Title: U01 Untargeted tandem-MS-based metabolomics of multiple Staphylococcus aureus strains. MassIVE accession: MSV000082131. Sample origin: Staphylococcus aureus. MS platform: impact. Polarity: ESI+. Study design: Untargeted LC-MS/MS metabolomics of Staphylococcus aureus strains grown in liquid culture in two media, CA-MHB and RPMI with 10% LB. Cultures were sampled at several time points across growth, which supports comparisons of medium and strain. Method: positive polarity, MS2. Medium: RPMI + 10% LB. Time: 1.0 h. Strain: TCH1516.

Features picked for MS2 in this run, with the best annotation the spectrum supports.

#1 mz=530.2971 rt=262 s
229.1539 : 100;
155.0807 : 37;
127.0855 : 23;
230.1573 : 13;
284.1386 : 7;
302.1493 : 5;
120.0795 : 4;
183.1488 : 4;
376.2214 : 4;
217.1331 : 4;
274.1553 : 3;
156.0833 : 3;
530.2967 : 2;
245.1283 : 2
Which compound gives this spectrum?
Ion C27H40N5O6+, likely [M+H]+ of C27H39N5O6; structure open.
Assigned peaks: 120.0795: C8H10N+; 127.0855: C6H11N2O+; 155.0807: C7H11N2O2+; 229.1539: C11H21N2O3+; 284.1386: C16H18N3O2+; 302.1493: C16H20N3O3+; 530.2967: precursor
Ranked candidates for C27H39N5O6 [M+H]+: 0.49 CCC(C)C(NC(=O)C1CCCN1C(=O)C(Cc1ccccc1)NC(=O)C1CCCN1C(=O)CN)C(=O)O; 0.21 CC(C)CC(NC(=O)C1CCCN1C(=O)C(Cc1ccccc1)NC(=O)C1CCCN1C(=O)CN)C(=O)O; 0.30 none of these

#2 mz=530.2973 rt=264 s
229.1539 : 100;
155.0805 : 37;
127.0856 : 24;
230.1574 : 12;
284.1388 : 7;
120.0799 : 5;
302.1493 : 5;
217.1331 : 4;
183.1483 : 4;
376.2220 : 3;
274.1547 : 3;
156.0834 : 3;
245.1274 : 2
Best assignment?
Ion C27H40N5O6+, likely [M+H]+ of C27H39N5O6; structure open. Class: Polypeptides.
Assigned peaks: 120.0799: C8H10N+; 127.0856: C6H11N2O+; 155.0805: C7H11N2O2+; 183.1483: C10H19N2O+; 217.1331: C13H17N2O+; 229.1539: C11H21N2O3+; 284.1388: C16H18N3O2+; 302.1493: C16H20N3O3+
Ranked candidates for C27H39N5O6 [M+H]+: 0.49 CCC(C)C(NC(=O)C1CCCN1C(=O)C(Cc1ccccc1)NC(=O)C1CCCN1C(=O)CN)C(=O)O; 0.21 CC(C)CC(NC(=O)C1CCCN1C(=O)C(Cc1ccccc1)NC(=O)C1CCCN1C(=O)CN)C(=O)O; 0.30 none of these

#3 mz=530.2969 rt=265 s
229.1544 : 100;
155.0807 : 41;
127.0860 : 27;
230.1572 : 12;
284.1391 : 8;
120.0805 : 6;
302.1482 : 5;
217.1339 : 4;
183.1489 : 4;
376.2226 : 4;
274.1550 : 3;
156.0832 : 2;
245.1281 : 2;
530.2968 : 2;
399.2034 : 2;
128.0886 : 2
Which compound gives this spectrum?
Ion C27H40N5O6+, likely [M+H]+ of C27H39N5O6; structure open. Class: Polypeptides.
Assigned peaks: 120.0805: C8H10N+; 127.0860: C6H11N2O+; 155.0807: C7H11N2O2+; 183.1489: C10H19N2O+; 217.1339: C13H17N2O+; 229.1544: C11H21N2O3+; 284.1391: C16H18N3O2+; 302.1482: C16H20N3O3+; 530.2968: precursor
Ranked candidates for C27H39N5O6 [M+H]+: 0.49 CCC(C)C(NC(=O)C1CCCN1C(=O)C(Cc1ccccc1)NC(=O)C1CCCN1C(=O)CN)C(=O)O; 0.21 CC(C)CC(NC(=O)C1CCCN1C(=O)C(Cc1ccccc1)NC(=O)C1CCCN1C(=O)CN)C(=O)O; 0.30 none of these

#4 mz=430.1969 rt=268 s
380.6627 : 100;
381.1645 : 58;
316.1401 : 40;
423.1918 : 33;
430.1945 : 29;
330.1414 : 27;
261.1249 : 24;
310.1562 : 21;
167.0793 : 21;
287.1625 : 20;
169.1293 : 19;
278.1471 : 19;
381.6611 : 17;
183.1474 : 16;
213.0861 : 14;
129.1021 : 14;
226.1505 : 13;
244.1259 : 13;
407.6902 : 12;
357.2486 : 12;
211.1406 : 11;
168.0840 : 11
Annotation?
Not annotated.

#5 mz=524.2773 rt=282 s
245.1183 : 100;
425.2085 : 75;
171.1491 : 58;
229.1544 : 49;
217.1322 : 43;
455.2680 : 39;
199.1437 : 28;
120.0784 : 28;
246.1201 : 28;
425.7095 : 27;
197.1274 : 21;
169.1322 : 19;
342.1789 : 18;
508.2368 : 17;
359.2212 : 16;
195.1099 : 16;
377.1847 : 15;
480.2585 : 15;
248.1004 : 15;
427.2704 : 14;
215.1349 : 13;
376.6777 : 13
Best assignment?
Unassigned.

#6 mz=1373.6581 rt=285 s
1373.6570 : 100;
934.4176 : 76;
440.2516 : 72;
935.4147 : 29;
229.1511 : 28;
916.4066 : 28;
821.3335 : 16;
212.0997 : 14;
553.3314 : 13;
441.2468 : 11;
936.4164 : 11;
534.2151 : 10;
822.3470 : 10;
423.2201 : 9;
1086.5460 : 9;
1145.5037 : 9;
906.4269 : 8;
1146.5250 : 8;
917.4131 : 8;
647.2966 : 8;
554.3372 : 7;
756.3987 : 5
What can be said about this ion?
Not annotated.

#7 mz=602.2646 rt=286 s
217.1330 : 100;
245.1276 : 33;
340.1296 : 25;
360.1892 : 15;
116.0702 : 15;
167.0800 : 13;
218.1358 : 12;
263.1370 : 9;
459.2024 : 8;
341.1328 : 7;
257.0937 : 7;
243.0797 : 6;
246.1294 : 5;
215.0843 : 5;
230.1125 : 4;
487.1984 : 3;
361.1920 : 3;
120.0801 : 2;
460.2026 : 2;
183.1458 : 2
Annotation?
Ion C29H40N5O7S+, likely [M+H]+ of C29H39N5O7S; structure open.
Assigned peaks: 116.0702: C5H10NO2+; 167.0800: C8H11N2O2+; 217.1330: C13H17N2O+; 245.1276: C14H17N2O2+; 263.1370: C14H19N2O3+
Ranked candidates for C29H39N5O7S [M+H]+: 0.22 CSCCC(NC(=O)C1CCC(=O)N1)C(=O)N1CCCC1C(=O)NC(Cc1ccccc1)C(=O)N1CCCC1C(=O)O (in silico); 0.78 none of these

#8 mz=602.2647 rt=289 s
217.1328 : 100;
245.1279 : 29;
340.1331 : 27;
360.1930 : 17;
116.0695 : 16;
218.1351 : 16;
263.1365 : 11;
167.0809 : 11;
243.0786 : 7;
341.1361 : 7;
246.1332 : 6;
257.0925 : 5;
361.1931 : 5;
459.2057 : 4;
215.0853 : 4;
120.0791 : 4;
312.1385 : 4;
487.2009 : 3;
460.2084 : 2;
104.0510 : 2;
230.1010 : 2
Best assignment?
Ion C29H40N5O7S+, likely [M+H]+ of C29H39N5O7S; structure open.
Assigned peaks: 116.0695: C5H10NO2+; 167.0809: C8H11N2O2+; 217.1328: C13H17N2O+; 245.1279: C14H17N2O2+; 263.1365: C14H19N2O3+
Ranked candidates for C29H39N5O7S [M+H]+: 0.22 CSCCC(NC(=O)C1CCC(=O)N1)C(=O)N1CCCC1C(=O)NC(Cc1ccccc1)C(=O)N1CCCC1C(=O)O (in silico); 0.78 none of these

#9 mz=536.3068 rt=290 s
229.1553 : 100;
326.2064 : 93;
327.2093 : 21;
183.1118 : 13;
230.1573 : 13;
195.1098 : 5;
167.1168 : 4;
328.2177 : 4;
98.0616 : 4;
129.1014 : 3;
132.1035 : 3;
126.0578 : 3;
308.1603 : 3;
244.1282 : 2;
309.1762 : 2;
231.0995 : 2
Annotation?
Ion C26H42N5O7+, likely [M+H]+ of C26H41N5O7; structure open. Class: Polypeptides.
Assigned peaks: 167.1168: C9H15N2O+; 183.1118: C9H15N2O2+; 229.1553: C11H21N2O3+; 326.2064: C16H28N3O4+
Ranked candidates for C26H41N5O7 [M+H]+: 0.10 CCC(C)C(NC(=O)C1CCCN1C(=O)C1CCCN1C(=O)C(NC(=O)C1CCC(=O)N1)C(C)C)C(=O)O (in silico); 0.06 CC(C)CC(NC(=O)C1CCCN1C(=O)C1CCCN1C(=O)C(NC(=O)C1CCC(=O)N1)C(C)C)C(=O)O (in silico); 0.84 none of these

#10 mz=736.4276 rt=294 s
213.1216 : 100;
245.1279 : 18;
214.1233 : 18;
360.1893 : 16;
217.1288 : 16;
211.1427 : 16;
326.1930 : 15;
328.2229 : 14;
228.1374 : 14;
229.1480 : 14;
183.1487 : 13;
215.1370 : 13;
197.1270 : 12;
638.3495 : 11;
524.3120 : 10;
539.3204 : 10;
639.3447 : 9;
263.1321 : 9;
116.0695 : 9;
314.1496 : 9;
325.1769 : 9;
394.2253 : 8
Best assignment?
No confident match or formula.

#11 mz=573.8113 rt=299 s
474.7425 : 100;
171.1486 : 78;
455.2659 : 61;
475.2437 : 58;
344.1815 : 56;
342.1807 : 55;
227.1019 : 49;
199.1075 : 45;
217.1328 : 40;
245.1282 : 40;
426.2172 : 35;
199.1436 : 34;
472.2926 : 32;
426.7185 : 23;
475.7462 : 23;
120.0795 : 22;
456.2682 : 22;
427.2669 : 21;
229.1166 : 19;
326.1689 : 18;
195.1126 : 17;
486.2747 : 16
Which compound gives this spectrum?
No annotation.

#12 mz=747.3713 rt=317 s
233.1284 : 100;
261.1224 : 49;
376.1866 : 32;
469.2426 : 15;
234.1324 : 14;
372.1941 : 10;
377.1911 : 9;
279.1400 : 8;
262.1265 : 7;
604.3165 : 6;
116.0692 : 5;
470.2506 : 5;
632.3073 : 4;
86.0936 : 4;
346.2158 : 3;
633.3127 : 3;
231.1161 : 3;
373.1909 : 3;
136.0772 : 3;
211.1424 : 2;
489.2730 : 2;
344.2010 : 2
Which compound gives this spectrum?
Ion C39H51N6O9+, likely [M+H]+ of C39H50N6O9; structure open. Class: Polypeptides.
Assigned peaks: 116.0692: C5H10NO2+; 233.1284: C13H17N2O2+; 261.1224: C14H17N2O3+
Ranked candidates for C39H50N6O9 [M+H]+: 0.18 CC(C)CC(NC(=O)C(Cc1ccccc1)NC(=O)C1CCC(=O)N1)C(=O)N1CCCC1C(=O)NC(Cc1ccc(O)cc1)C(=O)N1CCCC1C(=O)O (in silico); 0.82 none of these

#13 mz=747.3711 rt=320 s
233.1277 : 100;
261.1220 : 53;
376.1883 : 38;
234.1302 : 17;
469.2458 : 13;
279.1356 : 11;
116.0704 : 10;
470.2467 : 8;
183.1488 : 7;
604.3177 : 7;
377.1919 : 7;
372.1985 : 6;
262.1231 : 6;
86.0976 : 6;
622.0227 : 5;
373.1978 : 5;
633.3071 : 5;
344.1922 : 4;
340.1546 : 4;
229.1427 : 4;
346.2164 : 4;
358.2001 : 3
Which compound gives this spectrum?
Ion C39H51N6O9+, likely [M+H]+ of C39H50N6O9; structure open. Class: Polypeptides.
Assigned peaks: 116.0704: C5H10NO2+; 183.1488: C10H19N2O+; 233.1277: C13H17N2O2+; 261.1220: C14H17N2O3+; 376.1883: C24H26NO3+; 470.2467: C22H36N3O8+
